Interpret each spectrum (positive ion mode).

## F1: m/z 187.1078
Intense: [72.0811 [C4H10N+], 159.1130 [C7H15N2O2+ (CO lost)]]
Moderate: [60.0449 [C2H6NO+], 87.0554 [C3H7N2O+], 114.0914 [C6H12NO+ (C2H3NO2 lost)]]
Faint: [86.0966, 146.0601, 160.1168]
The ion is C8H15N2O3+. Class: Carboxylic acids and derivatives. Possibly formed in the source. RT = 3.2 min

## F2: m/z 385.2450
Intense: [70.0654 [C4H8N+], 286.1758 [C13H24N3O4+ (C5H9NO lost)]]
Moderate: [72.0810 [C4H10N+], 86.0965 [C5H12N+], 169.1336 [C9H17N2O+], 183.1492 [C10H19N2O+], 197.1284 [C10H17N2O2+], 211.1441 [C11H19N2O2+], 385.2447 [C18H33N4O5+ precursor]]
Faint: [98.0600, 110.0713, 129.1022 [C6H13N2O+], 189.1233 [C8H17N2O3+], 287.1789, 310.2121 [C16H28N3O3+ (C2H5NO2 lost)]]
Likely formula C18H32N4O5 ([M+H]+, ion C18H33N4O5+). Class: Polypeptides. RT = 3.3 min.
Candidates for C18H32N4O5 [M+H]+, with the chance of each: CC(C)CC(NC(=O)C1CCCN1C(=O)C(N)C(C)C)C(=O)NCC(=O)O (in silico): 0.14; CCC(C)C(NC(=O)C1CCCN1C(=O)C(N)C(C)C)C(=O)NCC(=O)O (in silico): 0.05; none of these: 0.81

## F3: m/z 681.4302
Intense: [70.0654 [C4H8N+]]
Moderate: [72.0810 [C4H10N+], 115.0866 [C5H11N2O+], 183.1492 [C10H19N2O+], 211.1441 [C11H19N2O2+], 226.1187 [C10H16N3O3+], 372.2242 [C16H30N5O5+]]
Faint: [84.0809 [C5H10N+], 86.0965 [C5H12N+], 129.1022 [C6H13N2O+], 147.1129 [C6H15N2O2+], 169.1336 [C9H17N2O+], 197.1284 [C10H17N2O2+], 198.1236 [C9H16N3O2+], 239.1501 [C11H19N4O2+], 240.1342 [C11H18N3O3+], 244.1290 [C10H18N3O4+], 257.1606 [C11H21N4O3+], 258.1443 [C11H20N3O4+], 275.1710 [C11H23N4O4+], 337.1870, 681.4304 [C32H57N8O8+ precursor]]
Likely formula C32H56N8O8 ([M+H]+, ion C32H57N8O8+). RT = 3.3 min.
Candidates for C32H56N8O8 [M+H]+, with the chance of each: CC(C)CC(N)C(=O)N1CCCC1C(=O)NC(C(=O)N1CCCC1C(=O)NC(CCC(N)=O)C(=O)NC(CCCCN)C(=O)O)C(C)C: 0.08; CCC(C)C(NC(=O)C1CCCN1C(=O)C(N)C(C)C)C(=O)N1CCCC1C(=O)NC(CCC(N)=O)C(=O)NC(CCCCN)C(=O)O (in silico): 0.03; none of these: 0.89

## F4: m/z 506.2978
Intense: [129.1022 [C6H13N2O+]]
Moderate: [84.0809 [C5H10N+], 116.0706 [C5H10NO2+], 136.0757 [C8H10NO+], 215.1392 [C10H19N2O3+], 256.1655 [C12H22N3O3+], 292.1653 [C15H22N3O3+], 391.2341 [C20H31N4O4+]]
Faint: [72.0811 [C4H10N+], 127.0867, 130.1058, 183.1493 [C10H19N2O+], 210.1602 [C11H20N3O+], 227.1391 [C11H19N2O3+], 247.1439 [C14H19N2O2+], 275.1387, 373.2235 [C20H29N4O3+], 392.2372]
Likely formula C25H39N5O6 ([M+H]+, ion C25H40N5O6+). RT = 3.4 min.
Candidates for C25H39N5O6 [M+H]+, with the chance of each: CC(C)C(NC(=O)C(CCCCN)NC(=O)C(N)Cc1ccc(O)cc1)C(=O)N1CCCC1C(=O)O (in silico): 0.22; none of these: 0.78

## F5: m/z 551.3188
Intense: [70.0654 [C4H8N+], 213.1234 [C10H17N2O3+]]
Moderate: [86.0965 [C5H12N+], 116.0706 [C5H10NO2+], 208.1081 [C10H14N3O2+], 339.2029 [C16H27N4O4+]]
Faint: [83.0604, 180.1131 [C9H14N3O+], 181.0972 [C9H13N2O2+], 183.1492 [C10H19N2O+], 207.1001, 209.0923 [C10H13N2O3+], 211.1441 [C11H19N2O2+], 214.1269, 226.1187 [C10H16N3O3+], 276.1705 [C15H22N3O2+], 321.1920, 322.1755 [C16H24N3O4+], 326.2074 [C16H28N3O4+], 533.3083 [C26H41N6O6+ (H2O lost)]]
Likely formula C26H42N6O7 ([M+H]+, ion C26H43N6O7+). Class: Polypeptides. RT = 3.4 min.
Candidates for C26H42N6O7 [M+H]+, with the chance of each: CC(C)CC(NC(=O)C1CCCN1C(=O)C(N)CCC(N)=O)C(=O)N1CCCC1C(=O)N1CCCC1C(=O)O (in silico): 0.08; CCC(C)C(NC(=O)C(CCC(N)=O)NC(=O)C1CCCN1)C(=O)N1CCCC1C(=O)N1CCCC1C(=O)O (in silico): 0.03; CCC(C)C(NC(=O)C1CCCN1C(=O)C(N)CCC(N)=O)C(=O)N1CCCC1C(=O)N1CCCC1C(=O)O (in silico): 0.03; none of these: 0.86

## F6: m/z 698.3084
Intense: [110.0713 [C5H8N3+]]
Moderate: [155.0927 [C6H11N4O+], 266.1246]
Faint: [70.0655, 116.0706, 138.0661, 144.0808 [C10H10N+], 149.0709 [C8H9N2O+], 159.0917 [C10H11N2+], 226.1187, 227.1027, 248.1141, 249.0980 [C11H13N4O3+], 269.1062, 346.1515, 381.1884, 455.1860, 472.2125, 583.2450]
Likely formula C32H43N9O7S ([M+H]+, ion C32H44N9O7S+). Class: Carboxylic acids and derivatives. RT = 3.4 min.
Candidates for C32H43N9O7S [M+H]+, with the chance of each: CSCCC(NC(=O)C(N)Cc1c[nH]c2ccccc12)C(=O)NC(Cc1cnc[nH]1)C(=O)NC(CCC(N)=O)C(=O)N1CCCC1C(=O)O (in silico): 0.22; none of these: 0.78

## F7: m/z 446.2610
Intense: [72.0811 [C4H10N+]]
Moderate: [86.0965 [C5H12N+], 132.1019 [C6H14NO2+], 170.0925 [C7H12N3O2+], 198.0873 [C8H12N3O3+]]
Faint: [70.0654 [C4H8N+], 83.0605 [C4H7N2+], 84.0445 [C4H6NO+], 101.0710 [C4H9N2O+], 126.0550 [C6H8NO2+], 159.1129 [C7H15N2O2+], 171.0765 [C7H11N2O3+], 180.0768 [C8H10N3O2+], 188.1029 [C7H14N3O3+], 199.0717 [C8H11N2O4+], 216.0980 [C8H14N3O4+], 231.1704 [C11H23N2O3+], 252.1342 [C12H18N3O3+], 280.1282, 297.1555 [C13H21N4O4+], 315.1658 [C13H23N4O5+], 428.2503 [C19H34N5O6+ (H2O lost)]]
Likely formula C19H35N5O7 ([M+H]+, ion C19H36N5O7+). RT = 3.5 min

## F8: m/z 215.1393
Intense: [84.0445 [C4H6NO+], 86.0965 [C5H12N+]]
Moderate: [87.0998, 102.0550 [C4H8NO2+], 129.0658 [C5H9N2O2+ (C5H10O lost)], 152.1071 [C9H14NO+ (CH5NO2 lost)], 170.1176 [C9H16NO2+ (CH3NO lost)], 215.1403 [C10H19N2O3+ precursor]]
Faint: [69.0702 [C5H9+], 70.0654 [C4H8N+], 72.0811 [C4H10N+], 73.0844, 96.0444 [C5H6NO+], 113.0709 [C5H9N2O+], 116.0706 [C5H10NO2+ (C5H9NO lost)], 141.0659 [C6H9N2O2+ (C4H10O lost)], 197.1284 [C10H17N2O2+ (H2O lost)]]
The ion is C10H19N2O3+. Class: Carboxylic acids and derivatives. RT = 3.5 min

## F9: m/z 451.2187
Intense: [120.0808 [C8H10N+]]
Moderate: [72.0811 [C4H10N+], 183.1129 [C9H15N2O2+], 201.1234 [C9H17N2O3+], 223.1079 [C11H15N2O3+]]
Faint: [70.0655 [C4H8N+], 84.0445 [C4H6NO+], 86.0965 [C5H12N+], 102.0550 [C4H8NO2+], 121.0842, 129.1022 [C6H13N2O+], 156.1020 [C8H14NO2+], 211.1078 [C10H15N2O3+], 229.1183 [C10H17N2O4+]]
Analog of Glu-Val-Phe (CC(C)C(NC(=O)C(N)CCC(=O)O)C(=O)NC(Cc1ccccc1)C(=O)O); mass difference +57.0215, +C2H3NO. Likely C21H30N4O7, observed as [M+H]+. RT = 3.5 min

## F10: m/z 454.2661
Intense: [70.0655 [C4H8N+], 86.0966 [C5H12N+], 116.0707 [C5H10NO2+], 208.1083 [C10H14N3O2+]]
Moderate: [101.0710 [C4H9N2O+], 180.1132 [C9H14N3O+], 181.0972 [C9H13N2O2+], 226.1188 [C10H16N3O3+], 229.1548 [C11H21N2O3+], 436.2559 [C21H34N5O5+ (H2O lost)]]
Faint: [72.0811 [C4H10N+], 83.0605 [C4H7N2+], 84.0446 [C4H6NO+], 84.0809 [C5H10N+], 129.1022 [C6H13N2O+], 183.1492 [C10H19N2O+], 209.0926 [C10H13N2O3+], 211.1440 [C11H19N2O2+], 227.1024 [C10H15N2O4+], 322.1761 [C16H24N3O4+], 339.2030 [C16H27N4O4+], 454.2656 [C21H36N5O6+ precursor]]
Likely formula C21H35N5O6 ([M+H]+, ion C21H36N5O6+). Class: Polypeptides. RT = 3.5 min.
Candidates for C21H35N5O6 [M+H]+, with the chance of each: CC(C)CC(NC(=O)C1CCCN1C(=O)C(N)CCC(N)=O)C(=O)N1CCCC1C(=O)O (in silico): 0.09; CCC(C)C(NC(=O)C1CCCN1C(=O)C(N)CCC(N)=O)C(=O)N1CCCC1C(=O)O (in silico): 0.05; none of these: 0.86

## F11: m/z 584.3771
Intense: [70.0654 [C4H8N+], 226.1187 [C10H16N3O3+], 357.2134 [C16H29N4O5+]]
Moderate: [84.0809 [C5H10N+], 115.0866 [C5H11N2O+], 129.1022 [C6H13N2O+], 198.1237 [C9H16N3O2+], 242.1499 [C11H20N3O3+], 243.1335 [C11H19N2O4+]]
Faint: [72.0811, 84.0445, 86.0965, 101.0709, 197.1285 [C10H17N2O2+], 227.1218, 244.1291 [C10H18N3O4+], 260.1605 [C11H22N3O4+], 340.1865 [C16H26N3O5+], 358.2165, 584.3768 [C27H50N7O7+ precursor]]
Likely formula C27H49N7O7 ([M+H]+, ion C27H50N7O7+). RT = 3.6 min.
Candidates for C27H49N7O7 [M+H]+, with the chance of each: CC(C)CC(NC(=O)C(CCC(N)=O)NC(=O)C1CCCN1C(=O)C(NC(=O)C(N)CCCCN)C(C)C)C(=O)O (in silico): 0.09; CCC(C)C(NC(=O)C(CCC(N)=O)NC(=O)C1CCCN1C(=O)C(NC(=O)C(N)CCCCN)C(C)C)C(=O)O (in silico): 0.03; none of these: 0.88

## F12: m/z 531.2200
Intense: [70.0654 [C4H8N+], 159.0918 [C10H11N2+]]
Moderate: [125.0710 [C6H9N2O+], 130.0652 [C9H8N+], 184.1081 [C8H14N3O2+], 195.0764 [C9H11N2O3+], 294.1233 [C17H16N3O2+], 303.0972 [C15H15N2O5+]]
Faint: [132.0809 [C9H10N+], 144.0808 [C10H10N+], 167.0816 [C8H11N2O2+], 170.0601 [C11H8NO+], 212.1030 [C9H14N3O3+], 256.1445 [C15H18N3O+], 266.1286 [C16H16N3O+], 284.1391 [C16H18N3O2+], 320.1239 [C15H18N3O5+], 322.1183 [C18H16N3O3+], 339.1454, 381.1558, 398.1825, 417.1771 [C20H25N4O6+]]
Likely formula C24H30N6O8 ([M+H]+, ion C24H31N6O8+). Class: Polypeptides. RT = 3.6 min.
Candidates for C24H30N6O8 [M+H]+, with the chance of each: NC(=O)CC(N)C(=O)N1CCCC1C(=O)NC(Cc1c[nH]c2ccccc12)C(=O)NC(CC(=O)O)C(=O)O (in silico): 0.22; none of these: 0.78

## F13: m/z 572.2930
Intense: [70.0654 [C4H8N+], 231.0977 [C9H15N2O5+]]
Moderate: [72.0811 [C4H10N+], 215.1393 [C10H19N2O3+], 243.1339 [C11H19N2O4+]]
Faint: [84.0445, 86.0965 [C5H12N+], 197.1284 [C10H17N2O2+], 225.1237, 232.1010, 330.1658 [C14H24N3O6+]]
Likely formula C25H41N5O10 ([M+H]+, ion C25H42N5O10+). RT = 3.6 min.
Candidates for C25H41N5O10 [M+H]+, with the chance of each: CCC(C)C(NC(=O)C(N)CCC(=O)O)C(=O)NC(C(=O)N1CCCC1C(=O)NC(CC(=O)O)C(=O)O)C(C)C (in silico): 0.06; CC(C)CC(NC(=O)C(N)CCC(=O)O)C(=O)NC(C(=O)N1CCCC1C(=O)NC(CC(=O)O)C(=O)O)C(C)C (in silico): 0.04; none of these: 0.90

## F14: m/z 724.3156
Intense: [70.0654 [C4H8N+], 120.0808 [C8H10N+]]
Moderate: [157.0972 [C7H13N2O2+], 167.0816 [C8H11N2O2+], 185.0921 [C8H13N2O3+], 207.1129 [C11H15N2O2+], 217.0818 [C8H13N2O5+], 253.1182 [C12H17N2O4+], 437.2030]
Faint: [74.0603 [C3H8NO+], 116.0706 [C5H10NO2+], 129.0658 [C5H9N2O2+], 139.0866 [C7H11N2O+], 141.1022 [C7H13N2O+], 169.0972 [C8H13N2O2+], 171.0764 [C7H11N2O3+], 189.0870 [C7H13N2O4+], 235.1077 [C12H15N2O3+], 238.1188 [C11H16N3O3+], 288.1186 [C11H18N3O6+], 314.1503 [C17H20N3O3+], 332.1600 [C17H22N3O4+]]
Likely formula C31H45N7O13 ([M+H]+, ion C31H46N7O13+). Class: Polypeptides. RT = 3.6 min.
Candidates for C31H45N7O13 [M+H]+, with the chance of each: CC(NC(=O)C(CC(=O)O)NC(=O)C(N)C(C)O)C(=O)N1CCCC1C(=O)NC(CO)C(=O)NC(Cc1ccccc1)C(=O)NC(CO)C(=O)O (in silico): 0.20; none of these: 0.80

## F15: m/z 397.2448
Intense: [70.0654 [C4H8N+], 86.0965 [C5H12N+], 141.1022 [C7H13N2O+], 169.0972 [C8H13N2O2+]]
Moderate: [116.0706 [C5H10NO2+], 183.1491 [C10H19N2O+], 282.1809 [C14H24N3O3+]]
Faint: [84.0445, 170.1008, 211.1440 [C11H19N2O2+], 229.1547 [C11H21N2O3+], 254.1861, 326.2070, 397.2450 [C19H33N4O5+ precursor]]
Likely formula C19H32N4O5 ([M+H]+, ion C19H33N4O5+). Class: Polypeptides. RT = 3.6 min.
Candidates for C19H32N4O5 [M+H]+, with the chance of each: CC(C)CC(NC(=O)C1CCCN1C(=O)C(C)N)C(=O)N1CCCC1C(=O)O (in silico): 0.09; CCC(C)C(NC(=O)C1CCCN1C(=O)C(C)N)C(=O)N1CCCC1C(=O)O (in silico): 0.06; none of these: 0.85

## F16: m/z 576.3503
Intense: [70.0655 [C4H8N+], 110.0714 [C5H8N3+]]
Moderate: [86.0965 [C5H12N+], 116.0706 [C5H10NO2+], 166.0612 [C7H8N3O2+], 183.1493 [C10H19N2O+], 211.1442 [C11H19N2O2+], 229.1548 [C11H21N2O3+], 235.1190 [C11H15N4O2+], 251.1502 [C12H19N4O2+], 326.2074 [C16H28N3O4+], 330.1924, 348.2033 [C17H26N5O3+]]
Faint: [72.0811 [C4H10N+], 84.0809 [C5H10N+], 129.1023 [C6H13N2O+], 138.0661 [C6H8N3O+], 178.1340 [C10H16N3+], 223.1555 [C11H19N4O+], 234.1239 [C12H16N3O2+], 366.2142 [C17H28N5O4+], 461.2870 [C23H37N6O4+]]
Likely formula C28H45N7O6 ([M+H]+, ion C28H46N7O6+). Class: Polypeptides. RT = 3.6 min.
Candidates for C28H45N7O6 [M+H]+, with the chance of each: CC(C)CC(NC(=O)C1CCCN1C(=O)C(CC(C)C)NC(=O)C(N)Cc1cnc[nH]1)C(=O)N1CCCC1C(=O)O: 0.30; CC(C)CC(N)C(=O)NC(Cc1cnc[nH]1)C(=O)N1CCCC1C(=O)NC(CC(C)C)C(=O)N1CCCC1C(=O)O (in silico): 0.04; none of these: 0.66

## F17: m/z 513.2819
Intense: [70.0654 [C4H8N+], 110.0713 [C5H8N3+], 166.0612 [C7H8N3O2+], 234.1237 [C12H16N3O2+], 251.1502 [C12H19N4O2+], 263.1389 [C14H19N2O3+]]
Moderate: [178.1339 [C10H16N3+], 223.1554 [C11H19N4O+]]
Faint: [86.0965 [C5H12N+], 138.0662 [C6H8N3O+], 167.0649, 190.1338 [C11H16N3+], 207.1605, 213.1236 [C10H17N2O3+], 214.1267, 235.1202, 252.1533, 263.1154, 264.1422, 364.1771]
Likely formula C26H36N6O5 ([M+H]+, ion C26H37N6O5+). Class: Polypeptides. RT = 3.6 min.
Candidates for C26H36N6O5 [M+H]+, with the chance of each: Angiotensin I/II (5-8), CCC(C)C(N)C(=O)NC(Cc1cnc[nH]1)C(=O)N1CCCC1C(=O)NC(Cc1ccccc1)C(=O)O: 0.34; CC(C)CC(N)C(=O)NC(Cc1cnc[nH]1)C(=O)N1CCCC1C(=O)NC(Cc1ccccc1)C(=O)O (in silico): 0.11; none of these: 0.55

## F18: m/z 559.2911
Intense: [70.0654 [C4H8N+], 86.0965 [C5H12N+], 104.0528 [C4H10NS+], 200.1029 [C8H14N3O3+]]
Moderate: [181.0971 [C9H13N2O2+], 183.1492 [C10H19N2O+], 201.0868 [C8H13N2O4+], 201.1057 [C9H17N2OS+], 211.1440 [C11H19N2O2+], 218.1136 [C8H16N3O4+], 229.1005, 339.2029 [C16H27N4O4+], 342.1847 [C16H28N3O3S+], 559.2906 [C24H43N6O7S+ precursor]]
Faint: [56.0499 [C3H6N+], 84.0444 [C4H6NO+], 90.0549 [C3H8NO2+], 101.0709 [C4H9N2O+], 242.1498 [C11H20N3O3+], 294.1806 [C15H24N3O3+], 324.1739 [C16H26N3O2S+], 428.2502 [C19H34N5O6+]]
Likely formula C24H42N6O7S ([M+H]+, ion C24H43N6O7S+). Class: Polypeptides. RT = 3.7 min.
Candidates for C24H42N6O7S [M+H]+, with the chance of each: CCC(C)C(NC(=O)C1CCCN1C(=O)C(N)CCSC)C(=O)NC(CCC(N)=O)C(=O)NC(C)C(=O)O: 0.29; CSCCC(N)C(=O)N1CCCC1C(=O)NC(CC(C)C)C(=O)NC(CCC(N)=O)C(=O)NC(C)C(=O)O (in silico): 0.05; none of these: 0.66

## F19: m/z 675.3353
Intense: [70.0654 [C4H8N+], 245.1131 [C10H17N2O5+]]
Moderate: [233.1285 [C13H17N2O2+]]
Faint: [72.0810 [C4H10N+], 136.0757 [C8H10NO+], 143.1178 [C7H15N2O+], 171.1128 [C8H15N2O2+], 246.1164, 261.1232 [C14H17N2O3+], 268.1652 [C13H22N3O3+], 505.2293 [C24H33N4O8+]]
Likely formula C32H46N6O10 ([M+H]+, ion C32H47N6O10+). RT = 3.7 min

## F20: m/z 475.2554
Intense: [70.0654 [C4H8N+], 136.0757 [C8H10NO+]]
Moderate: [72.0810 [C4H10N+], 116.0706 [C5H10NO2+], 169.1335 [C9H17N2O+], 197.1284 [C10H17N2O2+], 233.1285 [C13H17N2O2+], 261.1232 [C14H17N2O3+], 279.1336 [C14H19N2O4+]]
Faint: [98.0600 [C5H8NO+], 126.0549 [C6H8NO2+], 360.1919 [C19H26N3O4+], 376.1867 [C19H26N3O5+ (C5H9NO lost)], 475.2550 [C24H35N4O6+ precursor]]
Likely formula C24H34N4O6 ([M+H]+, ion C24H35N4O6+). RT = 3.7 min.
Candidates for C24H34N4O6 [M+H]+, with the chance of each: CC(C)C(N)C(=O)N1CCCC1C(=O)NC(Cc1ccc(O)cc1)C(=O)N1CCCC1C(=O)O (in silico): 0.22; none of these: 0.78

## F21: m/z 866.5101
Intense: [70.0654 [C4H8N+], 72.0810 [C4H10N+], 169.1336 [C9H17N2O+]]
Moderate: [86.0965 [C5H12N+], 127.0866 [C6H11N2O+], 155.0815 [C7H11N2O2+], 175.1190 [C6H15N4O2+], 181.0971 [C9H13N2O2+], 197.1284 [C10H17N2O2+], 199.1077 [C9H15N2O3+]]
Faint: [55.0547 [C4H7+], 60.0561, 102.0550 [C4H8NO2+], 112.0870 [C5H10N3+], 115.0866 [C5H11N2O+], 116.0706 [C5H10NO2+], 158.0925 [C6H12N3O2+], 209.0921 [C10H13N2O3+], 227.1026 [C10H15N2O4+], 280.1653 [C14H22N3O3+], 354.2133, 411.2344]
The ion is C39H68N11O11+. RT = 3.7 min

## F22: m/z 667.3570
Intense: [70.0655 [C4H8N+], 156.0769 [C6H10N3O2+]]
Moderate: [110.0713 [C5H8N3+], 120.0808 [C8H10N+], 155.0816 [C7H11N2O2+], 183.1492 [C10H19N2O+]]
Faint: [86.0965 [C5H12N+], 127.0866 [C6H11N2O+], 188.1434, 217.1337 [C13H17N2O+], 240.1707 [C12H22N3O2+], 245.1286 [C14H17N2O2+], 252.1342 [C12H18N3O3+], 269.1609, 284.1393 [C16H18N3O2+], 337.2231, 365.2187, 366.2140 [C17H28N5O4+], 423.2350 [C19H31N6O5+], 667.3568 [C33H47N8O7+ precursor]]
Likely formula C33H46N8O7 ([M+H]+, ion C33H47N8O7+). RT = 3.7 min

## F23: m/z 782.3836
Intense: [70.0654 [C4H8N+], 110.0713 [C5H8N3+]]
Moderate: [120.0808 [C8H10N+], 155.0815 [C7H11N2O2+], 183.1492 [C10H19N2O+], 271.1034]
Faint: [86.0965 [C5H12N+], 127.0866 [C6H11N2O+], 138.0661 [C6H8N3O+], 156.0764 [C6H10N3O2+], 162.1026, 188.1433 [C13H18N+], 212.1183 [C13H14N3+], 217.1336 [C13H17N2O+], 228.1707 [C11H22N3O2+], 240.1706 [C12H22N3O2+], 245.1296, 252.1339 [C12H18N3O3+], 253.0930 [C10H13N4O4+], 284.1392 [C16H18N3O2+], 337.2232, 538.2616]
Likely formula C37H51N9O10 ([M+H]+, ion C37H52N9O10+). Class: Polypeptides. RT = 3.8 min

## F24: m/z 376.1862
Intense: [70.0654 [C4H8N+], 233.1285 [C13H17N2O2+]]
Moderate: [116.0706 [C5H10NO2+], 136.0757 [C8H10NO+], 261.1231 [C14H17N2O3+]]
Faint: [72.0810, 234.1319, 279.1337 [C14H19N2O4+ (C5H7NO lost)]]
Likely formula C19H25N3O5 ([M+H]+, ion C19H26N3O5+). RT = 3.8 min.
Candidates for C19H25N3O5 [M+H]+, with the chance of each: Pro-Tyr-Pro, O=C(NC(Cc1ccc(O)cc1)C(=O)N1CCCC1C(=O)O)C1CCCN1: 0.46; Tyr-Pro-Pro, NC(Cc1ccc(O)cc1)C(=O)N1CCCC1C(=O)N1CCCC1C(=O)O: 0.06; none of these: 0.48

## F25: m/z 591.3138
Intense: [70.0654 [C4H8N+], 226.1188 [C10H16N3O3+]]
Moderate: [86.0965 [C5H12N+], 115.0866 [C5H11N2O+], 407.1926 [C19H27N4O6+]]
Faint: [72.0811, 84.0445 [C4H6NO+], 101.0710 [C4H9N2O+], 110.0714 [C5H8N3+], 129.1023, 136.0758, 157.1337 [C8H17N2O+], 182.0814 [C9H12NO3+], 198.1237 [C9H16N3O2+], 247.1075 [C13H15N2O3+], 292.1290 [C14H18N3O4+], 293.1116, 310.1389 [C14H20N3O5+], 390.1652 [C19H24N3O6+], 408.1952]
Likely formula C28H42N6O8 ([M+H]+, ion C28H43N6O8+). Class: Polypeptides. RT = 3.8 min.
Candidates for C28H42N6O8 [M+H]+, with the chance of each: CCC(C)C(NC(=O)C(C)N)C(=O)N1CCCC1C(=O)NC(CCC(N)=O)C(=O)NC(Cc1ccc(O)cc1)C(=O)O (in silico): 0.09; CC(C)CC(NC(=O)C(C)N)C(=O)N1CCCC1C(=O)NC(CCC(N)=O)C(=O)NC(Cc1ccc(O)cc1)C(=O)O (in silico): 0.03; none of these: 0.88

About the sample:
Source given for the study: food fermentation metagenome
Instrument: Q Exactive
Study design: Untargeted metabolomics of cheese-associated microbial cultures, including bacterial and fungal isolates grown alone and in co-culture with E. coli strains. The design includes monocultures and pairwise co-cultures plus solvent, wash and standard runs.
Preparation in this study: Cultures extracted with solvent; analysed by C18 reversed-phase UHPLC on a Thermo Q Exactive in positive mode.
Method: C18 RP-UHPLC positive, Q Exactive
Study: cheese cultures - Jan 2018
